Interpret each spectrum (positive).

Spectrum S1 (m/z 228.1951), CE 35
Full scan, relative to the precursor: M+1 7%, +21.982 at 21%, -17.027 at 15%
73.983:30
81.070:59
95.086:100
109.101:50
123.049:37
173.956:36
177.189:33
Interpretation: The ion is C13H26NO2+. Estimated probability 1.00. RT 1421 s.
Peak assignments: 109.101 = C8H13+; 95.086 = C7H11+; 81.070 = C6H9+

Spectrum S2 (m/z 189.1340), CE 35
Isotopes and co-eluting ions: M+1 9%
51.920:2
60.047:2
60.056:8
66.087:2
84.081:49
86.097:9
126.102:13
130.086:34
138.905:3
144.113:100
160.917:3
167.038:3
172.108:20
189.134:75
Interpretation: Homoarginine, C7H16N4O2, [M+H]+, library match (level 2). SMILES N=C(N)NCCCCC(N)C(=O)O. Class: Carboxylic acids and derivatives. RT 856 s.
Peak assignments: 189.134 = C7H17N4O2+ (precursor); 172.108 = C7H14N3O2+ (loss of NH3); 144.113 = C6H14N3O+ (loss of CH3NO); 130.086 = C6H12NO2+ (loss of CH5N3); 126.102 = C6H12N3+ (loss of CH5NO2); 86.097 = C5H12N+; 84.081 = C5H10N+

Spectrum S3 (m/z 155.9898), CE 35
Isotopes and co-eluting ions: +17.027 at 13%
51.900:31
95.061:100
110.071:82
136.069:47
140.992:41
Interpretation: Unassigned. RT 1233 s.

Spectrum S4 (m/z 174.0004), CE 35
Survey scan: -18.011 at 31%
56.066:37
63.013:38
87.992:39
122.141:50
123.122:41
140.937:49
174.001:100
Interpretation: Unassigned. RT 1061 s.

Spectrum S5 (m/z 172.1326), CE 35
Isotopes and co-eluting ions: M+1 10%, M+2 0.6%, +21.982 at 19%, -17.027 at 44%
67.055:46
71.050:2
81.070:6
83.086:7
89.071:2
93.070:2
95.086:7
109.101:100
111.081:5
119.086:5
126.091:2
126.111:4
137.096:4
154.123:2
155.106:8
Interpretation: The ion is C9H18NO2+. Estimated probability 1.00. RT 1383 s.
Peak assignments: 155.106 = C9H15O2+ (loss of NH3); 137.096 = C9H13O+ (loss of H2O + NH3); 119.086 = C9H11+ (loss of 2 H2O + NH3); 111.081 = C7H11O+ (loss of C2H7NO); 109.101 = C8H13+ (loss of CH5NO2); 95.086 = C7H11+ (loss of C2H7NO2); 83.086 = C6H11+ (loss of C3H7NO2); 81.070 = C6H9+ (loss of C3H9NO2); 67.055 = C5H7+

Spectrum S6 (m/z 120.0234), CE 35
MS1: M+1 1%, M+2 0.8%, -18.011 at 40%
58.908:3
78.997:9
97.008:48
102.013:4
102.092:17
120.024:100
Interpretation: Unknown. RT 1331 s.

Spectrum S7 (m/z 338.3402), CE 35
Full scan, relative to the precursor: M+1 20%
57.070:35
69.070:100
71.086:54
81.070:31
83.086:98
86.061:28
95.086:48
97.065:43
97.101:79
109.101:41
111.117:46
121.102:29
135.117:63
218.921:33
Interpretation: Level 3: C22H43NO | [M+H]+ | FA 22:1 amide or isomer. The chain is known only by its carbons and double bonds. RT 1459 s.
Peak assignments: 135.117 = C10H15+; 121.102 = C9H13+; 111.117 = C8H15+; 109.101 = C8H13+; 97.101 = C7H13+; 97.065 = C6H9O+; 95.086 = C7H11+; 86.061 = C4H8NO+; 83.086 = C6H11+; 81.070 = C6H9+; 71.086 = C5H11+; 69.070 = C5H9+; 57.070 = C4H9+

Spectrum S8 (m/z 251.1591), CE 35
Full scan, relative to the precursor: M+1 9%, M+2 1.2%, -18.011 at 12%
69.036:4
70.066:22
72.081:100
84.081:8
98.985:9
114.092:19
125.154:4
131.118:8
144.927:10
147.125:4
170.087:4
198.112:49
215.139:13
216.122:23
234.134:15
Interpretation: Likely formula C10H22N2O5 ([M+H]+, ion C10H23N2O5+). Likely class: Organooxygen compounds. Estimated probability 0.96. RT 859 s.
Structure candidates for C10H22N2O5 [M+H]+, most likely first: NCCCCNCC(=O)C(O)C(O)C(O)CO (in silico) 0.05; NCCCCNC1C(O)OC(CO)C(O)C1O (in silico) 0.04; NCCCCNCC1(O)OC(CO)C(O)C1O (in silico) 0.04; NCCCCNC(C=O)C(O)C(O)C(O)CO (in silico) 0.03; something else 0.84
Peak assignments: 234.134 = C10H20NO5+ (loss of NH3); 216.122 = C10H18NO4+ (loss of H2O + NH3); 215.139 = C10H19N2O3+ (loss of 2 H2O); 198.112 = C10H16NO3+ (loss of 2 H2O + NH3); 131.118 = C6H15N2O+; 114.092 = C6H12NO+; 84.081 = C5H10N+; 72.081 = C4H10N+; 70.066 = C4H8N+

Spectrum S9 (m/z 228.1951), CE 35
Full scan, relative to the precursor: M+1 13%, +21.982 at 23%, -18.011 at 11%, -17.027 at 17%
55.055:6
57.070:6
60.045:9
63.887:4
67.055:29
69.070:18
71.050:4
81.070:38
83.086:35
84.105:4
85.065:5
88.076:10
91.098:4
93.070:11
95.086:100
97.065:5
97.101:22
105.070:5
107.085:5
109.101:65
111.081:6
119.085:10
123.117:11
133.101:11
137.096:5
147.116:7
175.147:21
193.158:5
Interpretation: The ion is C13H26NO2+. Estimated probability 1.00. RT 1387 s.
Peak assignments: 193.158 = C13H21O+ (loss of H2O + NH3); 175.147 = C13H19+ (loss of 2 H2O + NH3); 147.116 = C11H15+ (loss of C2H11NO2); 133.101 = C10H13+ (loss of C3H13NO2); 123.117 = C9H15+; 119.085 = C9H11+; 111.081 = C7H11O+; 109.101 = C8H13+; 107.085 = C8H11+; 105.070 = C8H9+; 97.101 = C7H13+; 97.065 = C6H9O+; 95.086 = C7H11+; 93.070 = C7H9+; 88.076 = C4H10NO+; 85.065 = C5H9O+; 83.086 = C6H11+; 81.070 = C6H9+; 71.050 = C4H7O+; 69.070 = C5H9+; 67.055 = C5H7+; 60.045 = C2H6NO+; 57.070 = C4H9+; 55.055 = C4H7+

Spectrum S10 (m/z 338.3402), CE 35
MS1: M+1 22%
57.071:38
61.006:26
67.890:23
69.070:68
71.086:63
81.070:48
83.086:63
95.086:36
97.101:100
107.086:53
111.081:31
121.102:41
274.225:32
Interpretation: Tentative: FA 22:1 amide (C22H43NO, [M+H]+). Class: fatty acid amide. RT 1483 s.
Peak assignments: 121.102 = C9H13+; 111.081 = C7H11O+; 107.086 = C8H11+; 97.101 = C7H13+; 95.086 = C7H11+; 83.086 = C6H11+; 81.070 = C6H9+; 71.086 = C5H11+; 69.070 = C5H9+; 57.071 = C4H9+

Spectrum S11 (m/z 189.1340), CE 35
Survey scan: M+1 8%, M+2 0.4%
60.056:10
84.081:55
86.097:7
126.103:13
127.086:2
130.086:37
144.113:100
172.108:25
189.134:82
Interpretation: Putatively Homoarginine (C7H16N4O2, [M+H]+): N=C(N)NCCCCC(N)C(=O)O Isomers are not excluded. Belongs to Organic acids and derivatives / Carboxylic acids and derivatives. RT 878 s.
Peak assignments: 189.134 = C7H17N4O2+ (precursor); 172.108 = C7H14N3O2+ (loss of NH3); 144.113 = C6H14N3O+ (loss of CH3NO); 130.086 = C6H12NO2+ (loss of CH5N3); 127.086 = C6H11N2O+ (loss of CH6N2O); 126.103 = C6H12N3+ (loss of CH5NO2); 86.097 = C5H12N+; 84.081 = C5H10N+

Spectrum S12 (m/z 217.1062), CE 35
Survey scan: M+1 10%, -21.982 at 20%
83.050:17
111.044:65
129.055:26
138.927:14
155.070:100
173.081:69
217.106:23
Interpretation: Likely formula C10H16O5 ([M+H]+, ion C10H17O5+). Estimated probability 0.81. RT 1190 s.
Structure candidates, most likely first: Lactone G (AA-DEG), O=C1CCCCC(=O)OCCOCCO1 as [M+H]+ 0.30; bis(2-hydroxyethyl) hexanedioate, O=C(CCCCC(=O)OCCO)OCCO as [M+H-H2O]+ 0.17; something else 0.53
Peak assignments: 217.106 = C10H17O5+ (precursor); 173.081 = C8H13O4+ (loss of C2H4O); 155.070 = C8H11O3+ (loss of C2H6O2); 129.055 = C6H9O3+ (loss of C4H8O2); 111.044 = C6H7O2+; 83.050 = C5H7O+

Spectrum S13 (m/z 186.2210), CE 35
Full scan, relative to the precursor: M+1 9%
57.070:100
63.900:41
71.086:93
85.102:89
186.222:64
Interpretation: The ion is C12H28N+. Likely class: Organonitrogen compounds. Estimated probability 1.00. RT 1631 s.
Peak assignments: 186.222 = C12H28N+ (precursor); 85.102 = C6H13+; 71.086 = C5H11+; 57.070 = C4H9+

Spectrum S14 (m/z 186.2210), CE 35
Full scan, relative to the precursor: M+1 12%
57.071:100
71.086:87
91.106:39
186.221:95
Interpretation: The ion is C12H28N+. Likely class: Organonitrogen compounds. Estimated probability 1.00. RT 1539 s.
Peak assignments: 186.221 = C12H28N+ (precursor); 71.086 = C5H11+; 57.071 = C4H9+

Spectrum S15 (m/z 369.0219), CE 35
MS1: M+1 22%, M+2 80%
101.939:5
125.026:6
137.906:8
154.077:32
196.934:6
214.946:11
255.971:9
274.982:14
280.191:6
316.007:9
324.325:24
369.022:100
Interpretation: Unknown. RT 1418 s.

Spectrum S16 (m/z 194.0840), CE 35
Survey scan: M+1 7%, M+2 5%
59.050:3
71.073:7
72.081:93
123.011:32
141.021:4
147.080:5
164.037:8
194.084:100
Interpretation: Best ion formula, uncertain: C7H16NO3S+. Estimated probability 0.77. RT 1265 s.
Peak assignments: 194.084 = C7H16NO3S+ (precursor); 164.037 = C5H10NO3S+ (loss of C2H6); 123.011 = C3H7O3S+ (loss of C4H9N); 72.081 = C4H10N+

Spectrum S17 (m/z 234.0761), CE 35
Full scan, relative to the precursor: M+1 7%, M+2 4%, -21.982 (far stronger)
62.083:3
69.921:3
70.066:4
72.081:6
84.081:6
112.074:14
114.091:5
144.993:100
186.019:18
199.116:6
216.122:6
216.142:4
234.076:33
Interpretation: Likely formula C7H17NO4S ([M+Na]+, ion C7H17NNaO4S+). Estimated probability 0.96. RT 872 s.
Structure candidates for C7H17NO4S [M+Na]+, most likely first: C[N+](C)(CCO)CCCS(=O)(=O)[O-] 0.33; 3-[2-hydroxypropyl(methyl)amino]propane-1-sulfonic acid, CC(O)CN(C)CCCS(=O)(=O)O 0.05; CC[N+]([O-])(CC)CCCS(=O)(=O)O (in silico) 0.03; something else 0.59
Peak assignments: 234.076 = C7H17NNaO4S+ (precursor); 144.993 = C3H6NaO3S+ (loss of C4H11NO); 114.091 = C6H12NO+; 112.074 = C4H11NNaO+; 84.081 = C5H10N+; 72.081 = C4H10N+

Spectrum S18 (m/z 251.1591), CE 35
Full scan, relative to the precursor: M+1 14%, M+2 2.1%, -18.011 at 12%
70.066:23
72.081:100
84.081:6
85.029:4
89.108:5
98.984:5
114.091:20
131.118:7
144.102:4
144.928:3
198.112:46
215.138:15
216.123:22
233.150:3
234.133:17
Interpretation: Likely formula C10H22N2O5 ([M+H]+, ion C10H23N2O5+). Estimated probability 0.98. RT 882 s.
Structure candidates for C10H22N2O5 [M+H]+, most likely first: NCCCCNCC(=O)C(O)C(O)C(O)CO (in silico) 0.05; NCCCCNC1C(O)OC(CO)C(O)C1O (in silico) 0.04; NCCCCNCC1(O)OC(CO)C(O)C1O (in silico) 0.04; NCCCCNC(C=O)C(O)C(O)C(O)CO (in silico) 0.03; something else 0.84
Peak assignments: 234.133 = C10H20NO5+ (loss of NH3); 216.123 = C10H18NO4+ (loss of H2O + NH3); 215.138 = C10H19N2O3+ (loss of 2 H2O); 198.112 = C10H16NO3+ (loss of 2 H2O + NH3); 144.102 = C7H14NO2+; 131.118 = C6H15N2O+; 114.091 = C6H12NO+; 89.108 = C4H13N2+; 85.029 = C4H5O2+; 84.081 = C5H10N+; 72.081 = C4H10N+; 70.066 = C4H8N+

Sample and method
Species: Mus musculus
MS platform: Thermo Q Exactive Orbitrap
Material: placenta
Genotype: Akita (diabetic dam)
Method: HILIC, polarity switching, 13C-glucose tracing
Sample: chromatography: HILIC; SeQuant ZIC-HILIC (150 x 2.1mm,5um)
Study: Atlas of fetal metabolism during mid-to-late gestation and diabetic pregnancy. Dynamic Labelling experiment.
